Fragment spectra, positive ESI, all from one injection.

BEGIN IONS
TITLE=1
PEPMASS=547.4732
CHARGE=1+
57.0708 42 C4H9+
67.0550 57 C5H7+
69.0707 43 C5H9+
71.0863 39 C5H11+
81.0705 85 C6H9+
83.0862 40 C6H11+
85.1018 26 C6H13+
93.0704 18 C7H9+
95.0861 100 C7H11+
97.1017 33 C7H13+
107.0860 15 C8H11+
109.1016 58 C8H13+
111.1172 15 C8H15+
121.1015 32
123.1172 32
135.1171 26
137.1327 14
547.4728 35 precursor
END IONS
Composition C35H63O4+; not identified further. Confidence 0.99. tR 1114 s. Energy setting: 27.5.

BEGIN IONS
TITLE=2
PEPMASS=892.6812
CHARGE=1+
67.0551 39 C5H7+
69.0707 45 C5H9+
71.0863 48 C5H11+
81.0706 79 C6H9+
83.0862 62 C6H11+
85.1018 29 C6H13+
95.0861 96 C7H11+
97.1017 51 C7H13+
109.1016 68 C8H13+
111.1172 25 C8H15+
121.1015 36
123.1171 33
135.1171 28
265.2529 24 C18H33O+
577.5201 100 C37H69O4+
593.5148 28 C37H69O5+
601.5199 24 C39H69O4+
619.5304 50 C39H71O5+
END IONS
Composition C54H95KNO6+; not identified further. Another ion of the same compound would help confirm this. Confidence 0.93. tR 1115 s. Energy setting: 27.5.

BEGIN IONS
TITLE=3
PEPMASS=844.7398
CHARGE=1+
67.0551 40 C5H7+
69.0707 23 C5H9+
71.0863 17 C5H11+
81.0706 63 C6H9+
83.0862 26 C6H11+
93.0705 14 C7H9+
95.0861 70 C7H11+
97.1017 23 C7H13+
109.1017 42 C8H13+
121.1016 29
123.1172 27
135.1171 23
137.1328 15
263.2373 19 C18H31O+
545.4575 19 C35H61O4+
547.4733 100 C35H63O4+
573.4888 30 C37H65O4+
599.5045 34 C39H67O4+
END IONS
[M+NH4]+ of TG 50:4, C53H94O6 (rule-based lipid annotation). tR 1118 s. Energy setting: 27.5.

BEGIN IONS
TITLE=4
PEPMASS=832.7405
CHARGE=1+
67.0551 47 C5H7+
69.0707 47 C5H9+
71.0863 21 C5H11+
81.0706 90 C6H9+
83.0862 54 C6H11+
95.0861 95 C7H11+
97.1018 47 C7H13+
109.1017 60 C8H13+
111.1173 26 C8H15+
121.1016 40
123.1172 46
135.1171 37
137.1328 24
237.2217 24 C16H29O+
533.4579 23 C34H61O4+
535.4734 100 C34H63O4+
561.4890 89 C36H65O4+
573.4890 58 C37H65O4+
END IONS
Level 3: TG 49:3 | C52H94O6 | [M+NH4]+. tR 1119 s. Energy setting: 27.5.

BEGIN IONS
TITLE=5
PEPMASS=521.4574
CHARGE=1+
55.0551 13 C4H7+
57.0708 78 C4H9+
67.0551 43 C5H7+
69.0707 54 C5H9+
71.0863 67 C5H11+
81.0706 68 C6H9+
83.0863 62 C6H11+
85.1019 43 C6H13+
93.0705 13 C7H9+
95.0861 100 C7H11+
97.1018 42 C7H13+
107.0860 13 C8H11+
109.1017 70 C8H13+
111.1173 18 C8H15+
121.1016 41
123.1172 29
135.1171 33
521.4574 46 precursor
END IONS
C33H61O4+; most likely C33H62O5 as [M+H-H2O]+. No structure assigned. Likely class: Glycerolipids. Confidence 0.93. tR 1119 s. Energy setting: 27.5.

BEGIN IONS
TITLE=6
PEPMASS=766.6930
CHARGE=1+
57.0708 62 C4H9+
67.0550 26 C5H7+
69.0707 31 C5H9+
71.0863 59 C5H11+
81.0706 59 C6H9+
83.0862 49 C6H11+
85.1019 44 C6H13+
95.0862 88 C7H11+
97.1018 35 C7H13+
109.1017 55 C8H13+
123.1172 28
467.4106 52 C29H55O4+
493.4263 100 C31H57O4+
495.4420 29 C31H59O4+
521.4576 70 C33H61O4+
523.4733 34 C33H63O4+
549.4891 34 C35H65O4+
577.5203 29 C37H69O4+
END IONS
[M+NH4]+ of TG 44:1, C47H88O6 (rule-based lipid annotation). tR 1121 s. Energy setting: 27.5.

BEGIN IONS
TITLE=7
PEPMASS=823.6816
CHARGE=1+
67.0550 5 C5H7+
81.0706 8 C6H9+
83.0862 5 C6H11+
95.0862 10 C7H11+
97.1018 4 C7H13+
109.1017 6 C8H13+
121.1016 4
123.1172 4
521.4576 12
541.4241 5 C33H58NaO4+
543.4397 13 C33H60NaO4+
545.4579 7
547.4735 5
567.4396 11 C35H60NaO4+
569.4550 5 C35H62NaO4+
575.5045 5
597.4865 6 C37H66NaO4+
823.6801 100 precursor
END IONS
C51H92NaO6+; most likely C51H92O6 as [M+Na]+. No structure assigned. Confidence 0.92. tR 1121 s. Energy setting: 27.5.

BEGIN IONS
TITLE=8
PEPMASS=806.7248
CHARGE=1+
57.0708 33 C4H9+
67.0551 40 C5H7+
69.0707 52 C5H9+
71.0864 26 C5H11+
81.0706 74 C6H9+
83.0863 68 C6H11+
95.0861 89 C7H11+
97.1018 58 C7H13+
109.1017 66 C8H13+
111.1173 34 C8H15+
121.1016 49
123.1172 41
135.1171 44
507.4420 72 C32H59O4+
519.4419 34 C33H59O4+
535.4734 100 C34H63O4+
547.4733 65 C35H63O4+
563.5045 70 C36H67O4+
END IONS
Lipid: TG 47:2 (C50H92O6, [M+NH4]+). tR 1121 s. Energy setting: 27.5.

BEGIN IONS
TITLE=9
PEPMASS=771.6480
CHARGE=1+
57.0708 7 C4H9+
71.0863 8 C5H11+
81.0706 7 C6H9+
83.0862 7 C6H11+
85.1019 5 C6H13+
95.0862 11 C7H11+
97.1018 5 C7H13+
109.1017 8 C8H13+
467.4108 7
489.3926 5 C29H54NaO4+
493.4262 15
495.4417 4
515.4081 14 C31H56NaO4+
521.4575 11
523.4731 5
543.4398 9 C33H60NaO4+
571.4700 4
771.6486 100 precursor
END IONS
C47H88NaO6+; most likely C47H88O6 as [M+Na]+. No structure assigned. Confidence 0.93. tR 1121 s. Energy setting: 27.5.

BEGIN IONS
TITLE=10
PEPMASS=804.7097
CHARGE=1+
57.0708 40 C4H9+
67.0551 42 C5H7+
69.0707 35 C5H9+
71.0864 41 C5H11+
81.0706 84 C6H9+
83.0863 42 C6H11+
85.1019 28 C6H13+
95.0862 91 C7H11+
97.1018 42 C7H13+
109.1017 59 C8H13+
121.1016 37
123.1172 40
135.1172 30
221.1904 39 C15H25O+
519.4417 23 C33H59O4+
533.4578 32 C34H61O4+
549.4890 100 C35H65O4+
561.4880 19
END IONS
Level 3: TG 47:3 | C50H90O6 | [M+NH4]+. tR 1122 s. Energy setting: 27.5.

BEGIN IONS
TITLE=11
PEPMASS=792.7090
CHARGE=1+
57.0708 53 C4H9+
67.0550 45 C5H7+
69.0707 35 C5H9+
71.0863 55 C5H11+
81.0706 76 C6H9+
83.0862 55 C6H11+
85.1018 37 C6H13+
95.0861 100 C7H11+
97.1017 38 C7H13+
109.1017 63 C8H13+
121.1016 34
123.1172 35
493.4261 37 C31H57O4+
495.4417 68 C31H59O4+
519.4419 86 C33H59O4+
547.4733 43 C35H63O4+
575.5045 34 C37H67O4+
577.5200 31 C37H69O4+
END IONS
Level 3: TG 46:2 | C49H90O6 | [M+NH4]+. tR 1123 s. Energy setting: 27.5.

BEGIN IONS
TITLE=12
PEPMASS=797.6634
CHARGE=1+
57.0708 7 C4H9+
71.0863 6 C5H11+
81.0706 8 C6H9+
83.0862 7 C6H11+
95.0861 12 C7H11+
97.1017 5 C7H13+
109.1017 8 C8H13+
493.4262 6
495.4421 10
515.4079 5 C31H56NaO4+
517.4239 7 C31H58NaO4+
519.4418 13
541.4239 14 C33H58NaO4+
547.4733 6
569.4549 7 C35H62NaO4+
575.5043 5
597.4864 6 C37H66NaO4+
797.6642 100 precursor
END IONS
C49H90NaO6+; most likely C49H90O6 as [M+Na]+. No structure assigned. Confidence 0.93. tR 1124 s. Energy setting: 27.5.

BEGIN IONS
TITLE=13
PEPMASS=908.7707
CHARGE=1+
67.0550 62 C5H7+
69.0707 40 C5H9+
81.0706 94 C6H9+
83.0862 45 C6H11+
91.0548 34 C7H7+
93.0705 37 C7H9+
95.0861 100 C7H11+
97.1017 34 C7H13+
105.0704 27 C8H9+
107.0860 31 C8H11+
109.1017 54 C8H13+
119.0859 34 C9H11+
121.1016 54
123.1172 31
131.0858 31 C10H11+
133.1015 30 C10H13+
135.1171 45
587.5043 28 C38H67O4+
END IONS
Tentative composition C58H102NO6+. tR 1124 s. Energy setting: 27.5.

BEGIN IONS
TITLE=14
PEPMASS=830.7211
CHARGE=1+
67.0550 50 C5H7+
69.0707 32 C5H9+
71.0863 48 C5H11+
81.0706 87 C6H9+
83.0862 41 C6H11+
85.1018 34 C6H13+
95.0861 100 C7H11+
97.1017 32 C7H13+
109.1017 59 C8H13+
121.1016 39
123.1172 38
133.1015 20 C10H13+
135.1171 30
161.1327 27 C12H17+
203.1798 21 C15H23+
221.1904 19 C15H25O+
509.4574 44 C32H61O4+
575.5043 64 C37H67O4+
END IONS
Lipid: TG 49:4 (C52H92O6, [M+NH4]+). tR 1125 s. Energy setting: 27.5.

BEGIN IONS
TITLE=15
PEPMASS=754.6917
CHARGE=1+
57.0708 64 C4H9+
69.0707 30 C5H9+
71.0863 65 C5H11+
81.0706 56 C6H9+
83.0862 47 C6H11+
85.1019 46 C6H13+
95.0861 96 C7H11+
97.1018 38 C7H13+
109.1017 67 C8H13+
111.1173 24 C8H15+
123.1172 36
137.1328 22
183.1747 21 C12H23O+
467.4105 24 C29H55O4+
481.4261 81 C30H57O4+
495.4419 76 C31H59O4+
509.4576 100 C32H61O4+
537.4889 76 C34H65O4+
END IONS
triacylglycerol; TG 43:0; C46H88O6; [M+NH4]+. tR 1125 s. Energy setting: 27.5.

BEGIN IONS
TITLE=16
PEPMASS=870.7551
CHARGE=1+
67.0551 62 C5H7+
69.0707 45 C5H9+
79.0549 21 C6H7+
81.0706 100 C6H9+
83.0862 51 C6H11+
93.0705 38 C7H9+
95.0861 97 C7H11+
97.1017 37 C7H13+
107.0860 32 C8H11+
109.1016 52 C8H13+
121.1015 70
123.1172 32
135.1171 58
149.1327 28
571.4730 41 C37H63O4+
573.4887 52 C37H65O4+
575.5042 52 C37H67O4+
599.5043 55 C39H67O4+
END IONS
triacylglycerol; TG 52:5; C55H96O6; [M+NH4]+. tR 1126 s. Energy setting: 27.5.

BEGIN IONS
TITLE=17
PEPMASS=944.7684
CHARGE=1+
67.0550 26 C5H7+
81.0705 39 C6H9+
91.0548 30 C7H7+
93.0705 21 C7H9+
95.0861 44 C7H11+
105.0704 25 C8H9+
107.0860 18 C8H11+
109.1016 26 C8H13+
117.0703 19 C9H9+
119.0859 29 C9H11+
121.1016 21
131.0858 23 C10H11+
133.1014 23 C10H13+
135.1171 17
203.1797 18 C15H23+
313.2740 30
623.5045 17 C41H67O4+
876.7143 100 C56H94NO6+ (loss of C5H8)
END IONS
Composition C61H102NO6+; not identified further. Confidence 1.00. tR 1128 s. Energy setting: 27.5.

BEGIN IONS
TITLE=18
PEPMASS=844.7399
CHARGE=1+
67.0550 53 C5H7+
69.0707 39 C5H9+
71.0863 39 C5H11+
81.0706 93 C6H9+
83.0862 51 C6H11+
93.0705 31 C7H9+
95.0861 100 C7H11+
97.1018 39 C7H13+
107.0860 29 C8H11+
109.1017 62 C8H13+
121.1016 61
123.1172 37
135.1171 53
261.2217 36 C18H29O+
547.4732 37 C35H63O4+
549.4889 92 C35H65O4+
571.4731 57 C37H63O4+
573.4888 49 C37H65O4+
END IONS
Level 3: TG 50:4 | C53H94O6 | [M+NH4]+. Sum composition; the individual chains are not resolved. tR 1128 s. Energy setting: 27.5.

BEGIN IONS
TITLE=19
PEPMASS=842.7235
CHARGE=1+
67.0550 47 C5H7+
69.0707 37 C5H9+
71.0863 61 C5H11+
81.0706 79 C6H9+
83.0862 40 C6H11+
85.1019 38 C6H13+
93.0705 31 C7H9+
95.0861 100 C7H11+
97.1018 35 C7H13+
109.1017 59 C8H13+
119.0860 25 C9H11+
121.1016 39
123.1172 32
131.0859 30 C10H11+
135.1171 27
285.2429 25 C17H33O3+
313.2741 28
523.4731 80 C33H63O4+
END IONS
Lipid: TG 50:5 (C53H92O6, [M+NH4]+). tR 1130 s. Energy setting: 27.5.

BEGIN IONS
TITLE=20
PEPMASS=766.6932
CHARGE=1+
57.0708 40 C4H9+
67.0550 16 C5H7+
69.0706 17 C5H9+
71.0863 42 C5H11+
81.0706 37 C6H9+
83.0862 34 C6H11+
85.1018 26 C6H13+
95.0861 53 C7H11+
97.1017 25 C7H13+
109.1017 34 C8H13+
121.1016 17
123.1172 18
467.4104 22 C29H55O4+
493.4261 100 C31H57O4+
495.4418 17 C31H59O4+
521.4575 32 C33H61O4+
523.4731 18 C33H63O4+
551.5045 37 C35H67O4+
END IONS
triacylglycerol; TG 44:1; C47H88O6; [M+NH4]+. tR 1131 s. Energy setting: 27.5.

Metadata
Organism or sample type: Homo sapiens
MS platform: Thermo Q Exactive Orbitrap
Clinical group: healthy
Material: adipose tissue
Extract: hexane phase (neutral lipids)
Sample: sample source: Gluteal WAT; chromatography: Reversed phase; Thermo Accucore C18 (150 x 2.1mm,2.6um); extraction phase: HEX
Data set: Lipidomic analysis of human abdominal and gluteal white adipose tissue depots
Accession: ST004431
